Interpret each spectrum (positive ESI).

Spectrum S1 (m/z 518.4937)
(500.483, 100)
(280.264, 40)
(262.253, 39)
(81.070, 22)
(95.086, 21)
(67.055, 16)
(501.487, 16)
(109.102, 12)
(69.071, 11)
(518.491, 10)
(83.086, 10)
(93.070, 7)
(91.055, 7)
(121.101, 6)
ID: Ion formula C34H64NO2+; adduct and structure open. Confidence 0.93. Retention 66.6 min.
Peak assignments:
  67.055 = C5H7+
  69.071 = C5H9+
  81.070 = C6H9+
  83.086 = C6H11+
  91.055 = C7H7+
  93.070 = C7H9+
  95.086 = C7H11+
  109.102 = C8H13+
  121.101 = C9H13+
  262.253 = C18H32N+
  280.264 = C18H34NO+
  500.483 = C34H62NO+ loss of H2O
  518.491 = C34H64NO2+ (precursor)

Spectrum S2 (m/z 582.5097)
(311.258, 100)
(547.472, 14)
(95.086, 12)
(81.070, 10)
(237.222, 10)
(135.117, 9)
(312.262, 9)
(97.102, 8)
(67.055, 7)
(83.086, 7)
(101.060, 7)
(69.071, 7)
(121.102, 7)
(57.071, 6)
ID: [M+NH4]+ of DG 16:1_16:1, C35H64O5 (rule-based lipid annotation). Retention 66.7 min.
Peak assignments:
  57.071 = C4H9+
  67.055 = C5H7+
  69.071 = C5H9+
  81.070 = C6H9+
  83.086 = C6H11+
  95.086 = C7H11+
  97.102 = C7H13+
  101.060 = C5H9O2+
  121.102 = C9H13+
  135.117 = C10H15+
  237.222 = C16H29O+
  311.258 = C19H35O3+
  547.472 = C35H63O4+ loss of H2O + NH3

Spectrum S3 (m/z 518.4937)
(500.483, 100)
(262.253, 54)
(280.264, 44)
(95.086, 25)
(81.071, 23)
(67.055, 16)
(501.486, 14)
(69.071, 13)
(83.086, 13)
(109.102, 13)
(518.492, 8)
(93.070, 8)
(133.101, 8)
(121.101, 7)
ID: Ion formula C34H64NO2+; adduct and structure open. Confidence 0.93. Retention 66.7 min.
Peak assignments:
  67.055 = C5H7+
  69.071 = C5H9+
  81.071 = C6H9+
  83.086 = C6H11+
  93.070 = C7H9+
  95.086 = C7H11+
  109.102 = C8H13+
  121.101 = C9H13+
  133.101 = C10H13+
  262.253 = C18H32N+
  280.264 = C18H34NO+
  500.483 = C34H62NO+ loss of H2O
  518.492 = C34H64NO2+ (precursor)

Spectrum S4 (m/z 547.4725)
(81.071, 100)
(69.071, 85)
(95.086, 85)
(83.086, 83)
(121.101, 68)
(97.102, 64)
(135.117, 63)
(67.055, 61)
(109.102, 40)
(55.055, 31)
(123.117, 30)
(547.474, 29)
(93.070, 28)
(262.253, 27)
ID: Ion formula C35H63O4+; adduct and structure open. Class: Glycerolipids. Confidence 0.99. Retention 66.7 min.
Peak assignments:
  55.055 = C4H7+
  67.055 = C5H7+
  69.071 = C5H9+
  81.071 = C6H9+
  83.086 = C6H11+
  93.070 = C7H9+
  95.086 = C7H11+
  97.102 = C7H13+
  109.102 = C8H13+
  121.101 = C9H13+
  123.117 = C9H15+
  135.117 = C10H15+
  547.474 = C35H63O4+ (precursor)

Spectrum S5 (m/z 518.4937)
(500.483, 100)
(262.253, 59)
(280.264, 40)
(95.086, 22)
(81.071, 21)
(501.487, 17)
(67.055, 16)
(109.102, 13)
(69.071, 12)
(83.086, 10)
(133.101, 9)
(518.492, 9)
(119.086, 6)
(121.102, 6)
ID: Ion formula C34H64NO2+; adduct and structure open. Confidence 0.93. Retention 66.8 min.
Peak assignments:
  67.055 = C5H7+
  69.071 = C5H9+
  81.071 = C6H9+
  83.086 = C6H11+
  95.086 = C7H11+
  109.102 = C8H13+
  119.086 = C9H11+
  121.102 = C9H13+
  133.101 = C10H13+
  262.253 = C18H32N+
  280.264 = C18H34NO+
  500.483 = C34H62NO+ loss of H2O
  518.492 = C34H64NO2+ (precursor)

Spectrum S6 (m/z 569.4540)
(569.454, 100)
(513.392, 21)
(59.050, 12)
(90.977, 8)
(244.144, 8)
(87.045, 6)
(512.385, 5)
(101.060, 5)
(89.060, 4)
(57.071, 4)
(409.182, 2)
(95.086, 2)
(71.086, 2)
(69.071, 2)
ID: Ion formula C35H62NaO4+; adduct and structure open. Another ion of the same compound would help confirm this. Confidence 0.97. Retention 66.8 min.
Peak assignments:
  57.071 = C4H9+
  59.050 = C3H7O+
  69.071 = C5H9+
  71.086 = C5H11+
  87.045 = C4H7O2+
  95.086 = C7H11+
  101.060 = C5H9O2+
  244.144 = C14H21NaO2+•
  512.385 = C31H53NaO4+•
  513.392 = C31H54NaO4+ loss of C4H8
  569.454 = C35H62NaO4+ (precursor)

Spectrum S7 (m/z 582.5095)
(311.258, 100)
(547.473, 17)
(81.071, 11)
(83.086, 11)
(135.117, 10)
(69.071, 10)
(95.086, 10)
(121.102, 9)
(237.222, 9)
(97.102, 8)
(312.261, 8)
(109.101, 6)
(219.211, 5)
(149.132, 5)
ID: Head-group and chain ions give diacylglycerol: DG 16:1_16:1, C35H64O5, [M+NH4]+. Chain lengths come from the fragments; sn-positions and double-bond positions are open. Retention 66.9 min.
Peak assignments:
  69.071 = C5H9+
  81.071 = C6H9+
  83.086 = C6H11+
  95.086 = C7H11+
  97.102 = C7H13+
  109.101 = C8H13+
  121.102 = C9H13+
  135.117 = C10H15+
  149.132 = C11H17+
  219.211 = C16H27+
  237.222 = C16H29O+
  311.258 = C19H35O3+
  547.473 = C35H63O4+ loss of H2O + NH3

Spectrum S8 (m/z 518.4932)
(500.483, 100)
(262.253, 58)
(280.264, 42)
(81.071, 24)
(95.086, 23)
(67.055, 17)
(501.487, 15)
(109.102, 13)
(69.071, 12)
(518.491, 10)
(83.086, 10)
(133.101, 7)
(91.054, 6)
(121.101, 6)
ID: Ion formula C34H64NO2+; adduct and structure open. Confidence 0.93. Retention 66.9 min.
Peak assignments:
  67.055 = C5H7+
  69.071 = C5H9+
  81.071 = C6H9+
  83.086 = C6H11+
  91.054 = C7H7+
  95.086 = C7H11+
  109.102 = C8H13+
  121.101 = C9H13+
  133.101 = C10H13+
  262.253 = C18H32N+
  280.264 = C18H34NO+
  500.483 = C34H62NO+ loss of H2O
  518.491 = C34H64NO2+ (precursor)

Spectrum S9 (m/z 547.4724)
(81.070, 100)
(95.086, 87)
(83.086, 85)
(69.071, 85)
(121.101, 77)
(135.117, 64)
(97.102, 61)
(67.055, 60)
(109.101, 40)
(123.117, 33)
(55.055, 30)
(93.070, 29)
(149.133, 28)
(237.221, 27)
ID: Ion formula C35H63O4+; adduct and structure open. Confidence 0.99. Retention 66.9 min.
Peak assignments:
  55.055 = C4H7+
  67.055 = C5H7+
  69.071 = C5H9+
  81.070 = C6H9+
  83.086 = C6H11+
  93.070 = C7H9+
  95.086 = C7H11+
  97.102 = C7H13+
  109.101 = C8H13+
  121.101 = C9H13+
  123.117 = C9H15+
  135.117 = C10H15+
  149.133 = C11H17+
  237.221 = C16H29O+

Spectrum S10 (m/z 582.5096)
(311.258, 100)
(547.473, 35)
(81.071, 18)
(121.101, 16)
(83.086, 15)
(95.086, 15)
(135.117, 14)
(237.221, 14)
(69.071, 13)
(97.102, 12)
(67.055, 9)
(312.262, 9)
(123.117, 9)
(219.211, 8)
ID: diacylglycerol; DG 16:1_16:1; C35H64O5; [M+NH4]+. Retention 67.0 min.
Peak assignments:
  67.055 = C5H7+
  69.071 = C5H9+
  81.071 = C6H9+
  83.086 = C6H11+
  95.086 = C7H11+
  97.102 = C7H13+
  121.101 = C9H13+
  123.117 = C9H15+
  135.117 = C10H15+
  219.211 = C16H27+
  237.221 = C16H29O+
  311.258 = C19H35O3+
  547.473 = C35H63O4+ loss of H2O + NH3

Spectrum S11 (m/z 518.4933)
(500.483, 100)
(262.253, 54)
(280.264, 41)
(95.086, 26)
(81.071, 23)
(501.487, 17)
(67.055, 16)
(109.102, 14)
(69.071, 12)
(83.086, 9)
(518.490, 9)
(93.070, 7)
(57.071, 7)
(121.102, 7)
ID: Ion formula C34H64NO2+; adduct and structure open. Confidence 0.93. Retention 67.0 min.
Peak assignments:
  57.071 = C4H9+
  67.055 = C5H7+
  69.071 = C5H9+
  81.071 = C6H9+
  83.086 = C6H11+
  93.070 = C7H9+
  95.086 = C7H11+
  109.102 = C8H13+
  121.102 = C9H13+
  262.253 = C18H32N+
  280.264 = C18H34NO+
  500.483 = C34H62NO+ loss of H2O
  518.490 = C34H64NO2+ (precursor)

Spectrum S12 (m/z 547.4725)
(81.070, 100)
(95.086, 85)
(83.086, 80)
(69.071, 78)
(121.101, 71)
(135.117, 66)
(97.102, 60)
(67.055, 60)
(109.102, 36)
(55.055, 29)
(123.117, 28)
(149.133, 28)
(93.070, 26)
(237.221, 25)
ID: Ion formula C35H63O4+; adduct and structure open. Class: Glycerolipids. Confidence 0.99. Retention 67.0 min.
Peak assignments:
  55.055 = C4H7+
  67.055 = C5H7+
  69.071 = C5H9+
  81.070 = C6H9+
  83.086 = C6H11+
  93.070 = C7H9+
  95.086 = C7H11+
  97.102 = C7H13+
  109.102 = C8H13+
  121.101 = C9H13+
  123.117 = C9H15+
  135.117 = C10H15+
  149.133 = C11H17+
  237.221 = C16H29O+

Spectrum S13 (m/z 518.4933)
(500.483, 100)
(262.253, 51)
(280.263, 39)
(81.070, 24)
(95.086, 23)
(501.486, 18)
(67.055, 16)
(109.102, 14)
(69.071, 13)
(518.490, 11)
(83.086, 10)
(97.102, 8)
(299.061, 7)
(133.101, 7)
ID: Ion formula C34H64NO2+; adduct and structure open. Confidence 0.93. Retention 67.1 min.
Peak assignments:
  67.055 = C5H7+
  69.071 = C5H9+
  81.070 = C6H9+
  83.086 = C6H11+
  95.086 = C7H11+
  97.102 = C7H13+
  109.102 = C8H13+
  133.101 = C10H13+
  262.253 = C18H32N+
  280.263 = C18H34NO+
  500.483 = C34H62NO+ loss of H2O
  518.490 = C34H64NO2+ (precursor)

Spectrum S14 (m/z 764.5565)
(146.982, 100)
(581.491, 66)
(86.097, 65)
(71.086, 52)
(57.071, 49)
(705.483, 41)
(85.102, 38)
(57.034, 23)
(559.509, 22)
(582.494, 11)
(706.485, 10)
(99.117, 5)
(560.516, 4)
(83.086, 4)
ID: Ion formula C42H80NNaO7P+; adduct and structure open. Class: Glycerophospholipids. Confidence 0.98. Retention 67.2 min.
Peak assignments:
  57.034 = C3H5O+
  57.071 = C4H9+
  71.086 = C5H11+
  83.086 = C6H11+
  85.102 = C6H13+
  86.097 = C5H12N+
  99.117 = C7H15+
  146.982 = C2H5NaO4P+
  705.483 = C39H71NaO7P+ loss of C3H9N

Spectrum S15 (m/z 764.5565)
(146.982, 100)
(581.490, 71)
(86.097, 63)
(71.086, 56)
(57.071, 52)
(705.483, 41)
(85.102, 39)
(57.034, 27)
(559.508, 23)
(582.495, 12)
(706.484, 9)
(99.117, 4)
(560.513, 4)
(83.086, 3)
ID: Ion formula C42H80NNaO7P+; adduct and structure open. Class: Glycerophospholipids. Confidence 0.98. Retention 67.2 min.
Peak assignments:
  57.034 = C3H5O+
  57.071 = C4H9+
  71.086 = C5H11+
  85.102 = C6H13+
  86.097 = C5H12N+
  99.117 = C7H15+
  146.982 = C2H5NaO4P+
  559.508 = C35H68NaO3+
  705.483 = C39H71NaO7P+ loss of C3H9N

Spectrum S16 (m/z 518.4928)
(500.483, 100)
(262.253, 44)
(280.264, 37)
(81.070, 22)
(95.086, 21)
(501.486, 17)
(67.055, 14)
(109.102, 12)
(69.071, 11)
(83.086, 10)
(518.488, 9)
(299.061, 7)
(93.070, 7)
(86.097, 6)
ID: Ion formula C34H64NO2+; adduct and structure open. Confidence 0.93. Retention 67.3 min.
Peak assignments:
  67.055 = C5H7+
  69.071 = C5H9+
  81.070 = C6H9+
  83.086 = C6H11+
  86.097 = C5H12N+
  93.070 = C7H9+
  95.086 = C7H11+
  109.102 = C8H13+
  262.253 = C18H32N+
  280.264 = C18H34NO+
  500.483 = C34H62NO+ loss of H2O

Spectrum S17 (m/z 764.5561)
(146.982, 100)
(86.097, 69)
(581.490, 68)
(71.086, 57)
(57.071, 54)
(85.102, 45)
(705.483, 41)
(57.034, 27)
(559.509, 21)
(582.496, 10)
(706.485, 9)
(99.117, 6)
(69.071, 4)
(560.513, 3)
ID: Ion formula C42H80NNaO7P+; adduct and structure open. Confidence 0.98. Retention 67.3 min.
Peak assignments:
  57.034 = C3H5O+
  57.071 = C4H9+
  71.086 = C5H11+
  85.102 = C6H13+
  86.097 = C5H12N+
  99.117 = C7H15+
  146.982 = C2H5NaO4P+

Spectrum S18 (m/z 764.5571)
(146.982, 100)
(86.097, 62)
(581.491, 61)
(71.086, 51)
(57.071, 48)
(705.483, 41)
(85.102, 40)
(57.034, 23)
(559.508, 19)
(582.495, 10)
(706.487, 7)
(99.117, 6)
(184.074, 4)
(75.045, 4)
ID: Ion formula C42H80NNaO7P+; adduct and structure open. Class: Glycerophospholipids. Confidence 0.98. Retention 67.4 min.
Peak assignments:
  57.034 = C3H5O+
  57.071 = C4H9+
  71.086 = C5H11+
  85.102 = C6H13+
  86.097 = C5H12N+
  99.117 = C7H15+
  146.982 = C2H5NaO4P+
  705.483 = C39H71NaO7P+ loss of C3H9N

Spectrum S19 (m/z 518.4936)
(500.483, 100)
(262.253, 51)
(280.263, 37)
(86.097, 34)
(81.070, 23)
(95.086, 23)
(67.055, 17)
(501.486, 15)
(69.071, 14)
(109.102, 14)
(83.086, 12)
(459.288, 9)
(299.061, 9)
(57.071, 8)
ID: Ion formula C34H64NO2+; adduct and structure open. Confidence 0.93. Retention 67.4 min.
Peak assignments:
  57.071 = C4H9+
  67.055 = C5H7+
  69.071 = C5H9+
  81.070 = C6H9+
  83.086 = C6H11+
  86.097 = C5H12N+
  95.086 = C7H11+
  109.102 = C8H13+
  262.253 = C18H32N+
  280.263 = C18H34NO+
  500.483 = C34H62NO+ loss of H2O

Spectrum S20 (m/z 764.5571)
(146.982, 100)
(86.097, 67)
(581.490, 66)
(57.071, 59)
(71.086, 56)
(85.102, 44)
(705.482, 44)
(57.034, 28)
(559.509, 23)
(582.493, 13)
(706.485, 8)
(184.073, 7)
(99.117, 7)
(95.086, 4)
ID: [M+Na]+ of PC O-34:3, C42H80NO7P. Confidence 0.94. Retention 67.5 min.
Peak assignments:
  57.034 = C3H5O+
  57.071 = C4H9+
  71.086 = C5H11+
  85.102 = C6H13+
  86.097 = C5H12N+
  99.117 = C7H15+
  146.982 = C2H5NaO4P+

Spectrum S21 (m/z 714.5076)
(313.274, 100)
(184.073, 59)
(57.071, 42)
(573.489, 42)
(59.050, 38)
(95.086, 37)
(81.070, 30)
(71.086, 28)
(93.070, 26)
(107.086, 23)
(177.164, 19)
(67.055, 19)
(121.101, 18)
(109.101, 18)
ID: Ion formula C39H73NO8P+; adduct and structure open. Class: Glycerophospholipids. Confidence 0.99. Retention 67.5 min.
Peak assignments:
  57.071 = C4H9+
  59.050 = C3H7O+
  67.055 = C5H7+
  71.086 = C5H11+
  81.070 = C6H9+
  93.070 = C7H9+
  95.086 = C7H11+
  107.086 = C8H11+
  109.101 = C8H13+
  121.101 = C9H13+
  177.164 = C13H21+
  184.073 = C5H15NO4P+
  313.274 = C19H37O3+
  573.489 = C37H65O4+ loss of C2H8NO4P

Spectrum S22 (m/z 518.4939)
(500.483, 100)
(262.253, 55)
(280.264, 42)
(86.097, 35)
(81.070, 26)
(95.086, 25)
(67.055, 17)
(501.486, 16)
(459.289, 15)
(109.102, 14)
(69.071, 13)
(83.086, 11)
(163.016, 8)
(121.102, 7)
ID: Ion formula C34H64NO2+; adduct and structure open. Confidence 0.93. Retention 67.6 min.
Peak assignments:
  67.055 = C5H7+
  69.071 = C5H9+
  81.070 = C6H9+
  83.086 = C6H11+
  86.097 = C5H12N+
  95.086 = C7H11+
  109.102 = C8H13+
  121.102 = C9H13+
  262.253 = C18H32N+
  280.264 = C18H34NO+
  500.483 = C34H62NO+ loss of H2O

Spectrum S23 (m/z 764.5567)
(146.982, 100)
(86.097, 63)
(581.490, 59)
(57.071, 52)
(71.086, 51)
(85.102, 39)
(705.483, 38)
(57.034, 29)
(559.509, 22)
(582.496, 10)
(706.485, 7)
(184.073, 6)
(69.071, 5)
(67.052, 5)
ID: Ion formula C42H80NNaO7P+; adduct and structure open. Class: Glycerophospholipids. Confidence 0.98. Retention 67.6 min.
Peak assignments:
  57.034 = C3H5O+
  57.071 = C4H9+
  69.071 = C5H9+
  71.086 = C5H11+
  85.102 = C6H13+
  86.097 = C5H12N+
  146.982 = C2H5NaO4P+
  705.483 = C39H71NaO7P+ loss of C3H9N

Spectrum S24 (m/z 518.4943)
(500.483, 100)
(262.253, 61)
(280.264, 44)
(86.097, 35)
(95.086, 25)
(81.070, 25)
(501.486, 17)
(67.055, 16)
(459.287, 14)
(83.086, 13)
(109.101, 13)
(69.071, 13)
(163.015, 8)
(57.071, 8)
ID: Ion formula C34H64NO2+; adduct and structure open. Confidence 0.93. Retention 67.7 min.
Peak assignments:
  57.071 = C4H9+
  67.055 = C5H7+
  69.071 = C5H9+
  81.070 = C6H9+
  83.086 = C6H11+
  86.097 = C5H12N+
  95.086 = C7H11+
  109.101 = C8H13+
  262.253 = C18H32N+
  280.264 = C18H34NO+
  500.483 = C34H62NO+ loss of H2O

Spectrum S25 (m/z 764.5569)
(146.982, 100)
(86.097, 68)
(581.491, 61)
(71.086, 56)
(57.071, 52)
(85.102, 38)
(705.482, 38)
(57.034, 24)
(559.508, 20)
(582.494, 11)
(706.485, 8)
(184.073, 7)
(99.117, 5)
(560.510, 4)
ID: Ion formula C42H80NNaO7P+; adduct and structure open. Confidence 0.98. Retention 67.7 min.
Peak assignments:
  57.034 = C3H5O+
  57.071 = C4H9+
  71.086 = C5H11+
  85.102 = C6H13+
  86.097 = C5H12N+
  99.117 = C7H15+
  146.982 = C2H5NaO4P+

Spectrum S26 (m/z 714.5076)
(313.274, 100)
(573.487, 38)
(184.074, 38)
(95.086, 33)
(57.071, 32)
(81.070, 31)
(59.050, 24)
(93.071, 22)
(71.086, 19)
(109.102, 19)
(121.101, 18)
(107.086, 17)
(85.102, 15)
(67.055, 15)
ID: Ion formula C39H73NO8P+; adduct and structure open. Class: Glycerophospholipids. Confidence 0.99. Retention 67.8 min.
Peak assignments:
  57.071 = C4H9+
  59.050 = C3H7O+
  67.055 = C5H7+
  71.086 = C5H11+
  81.070 = C6H9+
  85.102 = C6H13+
  93.071 = C7H9+
  95.086 = C7H11+
  107.086 = C8H11+
  109.102 = C8H13+
  121.101 = C9H13+
  184.074 = C5H15NO4P+
  313.274 = C19H37O3+

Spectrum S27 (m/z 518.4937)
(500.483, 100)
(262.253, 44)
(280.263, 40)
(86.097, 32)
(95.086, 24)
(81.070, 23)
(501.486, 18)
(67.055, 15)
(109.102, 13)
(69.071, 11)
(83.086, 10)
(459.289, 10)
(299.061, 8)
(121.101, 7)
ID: Ion formula C34H64NO2+; adduct and structure open. Confidence 0.93. Retention 67.8 min.
Peak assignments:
  67.055 = C5H7+
  69.071 = C5H9+
  81.070 = C6H9+
  83.086 = C6H11+
  86.097 = C5H12N+
  95.086 = C7H11+
  109.102 = C8H13+
  121.101 = C9H13+
  262.253 = C18H32N+
  280.263 = C18H34NO+
  500.483 = C34H62NO+ loss of H2O

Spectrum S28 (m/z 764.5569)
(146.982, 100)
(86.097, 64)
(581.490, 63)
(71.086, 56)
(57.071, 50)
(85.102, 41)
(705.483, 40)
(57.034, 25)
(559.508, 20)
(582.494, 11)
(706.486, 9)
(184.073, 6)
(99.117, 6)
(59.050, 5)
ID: Ion formula C42H80NNaO7P+; adduct and structure open. Class: Glycerophospholipids. Confidence 0.98. Retention 67.8 min.
Peak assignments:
  57.034 = C3H5O+
  57.071 = C4H9+
  59.050 = C3H7O+
  71.086 = C5H11+
  85.102 = C6H13+
  86.097 = C5H12N+
  99.117 = C7H15+
  146.982 = C2H5NaO4P+
  559.508 = C35H68NaO3+
  581.490 = C37H66NaO3+ loss of C5H14NO4P
  705.483 = C39H71NaO7P+ loss of C3H9N

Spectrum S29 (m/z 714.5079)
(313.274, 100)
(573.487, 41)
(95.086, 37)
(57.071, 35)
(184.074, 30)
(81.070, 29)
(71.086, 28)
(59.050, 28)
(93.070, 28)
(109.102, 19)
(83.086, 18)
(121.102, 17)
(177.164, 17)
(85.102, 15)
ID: Ion formula C39H73NO8P+; adduct and structure open. Class: Glycerophospholipids. Confidence 0.99. Retention 67.9 min.
Peak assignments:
  57.071 = C4H9+
  59.050 = C3H7O+
  71.086 = C5H11+
  81.070 = C6H9+
  83.086 = C6H11+
  85.102 = C6H13+
  93.070 = C7H9+
  95.086 = C7H11+
  109.102 = C8H13+
  121.102 = C9H13+
  177.164 = C13H21+
  184.074 = C5H15NO4P+
  313.274 = C19H37O3+

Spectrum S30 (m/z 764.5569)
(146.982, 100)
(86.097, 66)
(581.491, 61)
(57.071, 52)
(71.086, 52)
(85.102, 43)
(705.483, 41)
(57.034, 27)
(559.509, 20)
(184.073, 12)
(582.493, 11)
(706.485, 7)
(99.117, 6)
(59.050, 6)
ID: Ion formula C42H80NNaO7P+; adduct and structure open. Class: Glycerophospholipids. Confidence 0.98. Retention 67.9 min.
Peak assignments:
  57.034 = C3H5O+
  57.071 = C4H9+
  59.050 = C3H7O+
  71.086 = C5H11+
  85.102 = C6H13+
  86.097 = C5H12N+
  99.117 = C7H15+
  146.982 = C2H5NaO4P+
  705.483 = C39H71NaO7P+ loss of C3H9N

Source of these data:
Organism or sample type: Bathymodiolus puteoserpentis
Instrument: Q Exactive
Preparation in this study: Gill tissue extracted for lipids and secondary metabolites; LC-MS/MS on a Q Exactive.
This injection: material: gill tissue
Title: Bathymodiolus comp
Tags: metabolomics
MassIVE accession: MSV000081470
